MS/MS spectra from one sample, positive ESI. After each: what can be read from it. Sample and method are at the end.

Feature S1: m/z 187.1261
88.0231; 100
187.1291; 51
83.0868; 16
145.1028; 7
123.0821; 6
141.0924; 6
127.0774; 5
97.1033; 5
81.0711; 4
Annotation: Unassigned. It comes off at 14 s.

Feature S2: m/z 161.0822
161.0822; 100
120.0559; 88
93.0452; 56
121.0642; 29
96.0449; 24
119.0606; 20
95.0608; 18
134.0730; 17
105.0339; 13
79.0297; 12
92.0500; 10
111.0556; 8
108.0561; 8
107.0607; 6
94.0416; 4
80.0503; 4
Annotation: Peaks explained: 120.0559 C6H6N3+, 119.0606 C7H7N2+, 93.0452 C5H5N2+. The ion is C8H9N4+. It comes off at 19 s.

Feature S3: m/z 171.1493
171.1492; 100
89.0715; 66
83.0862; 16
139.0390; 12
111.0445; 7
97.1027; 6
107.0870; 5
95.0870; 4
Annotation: Likely formula C9H18N2O ([M+H]+, ion C9H19N2O+). It comes off at 19 s.
Possible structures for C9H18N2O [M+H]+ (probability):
  25% 3-Cyclohexyl-1,1-dimethylurea, CN(C)C(=O)NC1CCCCC1
  5% 1-Cyclohexyl-3-ethylurea, CCNC(=O)NC1CCCCC1
  70% other

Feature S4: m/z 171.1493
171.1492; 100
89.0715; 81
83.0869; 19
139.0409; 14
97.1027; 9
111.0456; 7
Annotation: Likely formula C9H18N2O ([M+H]+, ion C9H19N2O+). It comes off at 24 s.
Possible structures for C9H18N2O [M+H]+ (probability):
  25% 3-Cyclohexyl-1,1-dimethylurea, CN(C)C(=O)NC1CCCCC1
  5% 1-Cyclohexyl-3-ethylurea, CCNC(=O)NC1CCCCC1
  70% other

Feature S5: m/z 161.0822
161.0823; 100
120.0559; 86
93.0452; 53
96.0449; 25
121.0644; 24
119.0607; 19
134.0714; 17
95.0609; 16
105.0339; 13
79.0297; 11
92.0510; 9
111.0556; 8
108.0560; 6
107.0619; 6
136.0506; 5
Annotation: Peaks explained: 134.0714 C7H8N3+, 120.0559 C6H6N3+, 119.0607 C7H7N2+, 95.0609 C5H7N2+, 93.0452 C5H5N2+, 79.0297 C4H3N2+. The ion is C8H9N4+. It comes off at 29 s.

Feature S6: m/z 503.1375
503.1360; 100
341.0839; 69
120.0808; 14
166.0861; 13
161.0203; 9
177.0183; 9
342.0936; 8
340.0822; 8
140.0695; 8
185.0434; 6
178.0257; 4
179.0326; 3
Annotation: Unassigned. It comes off at 33 s.

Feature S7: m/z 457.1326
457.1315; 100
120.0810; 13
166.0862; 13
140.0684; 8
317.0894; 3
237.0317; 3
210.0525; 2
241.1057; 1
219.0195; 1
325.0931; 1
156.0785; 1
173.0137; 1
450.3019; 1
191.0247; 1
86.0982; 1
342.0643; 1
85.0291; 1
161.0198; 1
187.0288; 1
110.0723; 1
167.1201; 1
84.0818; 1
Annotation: Unknown. It comes off at 34 s.

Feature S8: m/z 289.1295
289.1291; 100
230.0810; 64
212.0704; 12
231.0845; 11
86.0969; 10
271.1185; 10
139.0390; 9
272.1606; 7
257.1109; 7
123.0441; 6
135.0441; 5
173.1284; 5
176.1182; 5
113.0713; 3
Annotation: Main product ions: 230.0810 C13H12NO3+, 212.0704 C13H10NO2+. The ion is C14H17N4O3+. It comes off at 38 s.

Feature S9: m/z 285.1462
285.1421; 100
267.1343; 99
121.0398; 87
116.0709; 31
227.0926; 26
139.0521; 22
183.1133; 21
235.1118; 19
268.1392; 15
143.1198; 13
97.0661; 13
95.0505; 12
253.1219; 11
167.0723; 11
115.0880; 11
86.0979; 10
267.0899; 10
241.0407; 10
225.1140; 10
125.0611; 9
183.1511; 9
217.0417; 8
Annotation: No annotation. It comes off at 39 s.

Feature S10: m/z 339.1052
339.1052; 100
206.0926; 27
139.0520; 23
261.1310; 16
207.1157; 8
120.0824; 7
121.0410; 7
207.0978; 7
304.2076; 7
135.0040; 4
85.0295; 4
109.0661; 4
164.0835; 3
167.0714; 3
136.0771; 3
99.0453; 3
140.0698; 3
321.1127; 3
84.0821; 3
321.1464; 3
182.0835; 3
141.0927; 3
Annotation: Not annotated. It comes off at 40 s.

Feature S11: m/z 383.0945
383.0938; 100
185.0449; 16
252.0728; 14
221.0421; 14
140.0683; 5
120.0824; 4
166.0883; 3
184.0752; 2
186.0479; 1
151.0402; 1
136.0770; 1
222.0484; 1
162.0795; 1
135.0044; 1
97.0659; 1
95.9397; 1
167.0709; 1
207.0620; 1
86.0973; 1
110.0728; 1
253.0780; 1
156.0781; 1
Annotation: Unassigned. It comes off at 41 s.

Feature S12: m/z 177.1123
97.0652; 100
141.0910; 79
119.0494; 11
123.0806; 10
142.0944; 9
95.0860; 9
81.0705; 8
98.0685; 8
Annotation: Fragments: 141.0910 C8H13O2+, 97.0652 C6H9O+, 95.0860 C7H11+, 81.0705 C6H9+. Likely formula C8H16O4 ([M+H]+, ion C8H17O4+). It comes off at 42 s.
Possible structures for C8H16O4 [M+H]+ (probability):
  18% CC(O)C1(O)CCC(O)OC1C (in silico)
  4% 2,3-Dihydropyrenophorolic acid, CC(O)CCC(O)CCC(=O)O
  78% other

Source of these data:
Listed for the study as a whole: Homo sapiens, environmental samples
Acquired on: Orbitrap (Q-Exactive)
Preparation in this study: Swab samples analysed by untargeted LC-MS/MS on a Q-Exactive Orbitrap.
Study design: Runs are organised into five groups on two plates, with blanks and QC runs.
Material: swab
MassIVE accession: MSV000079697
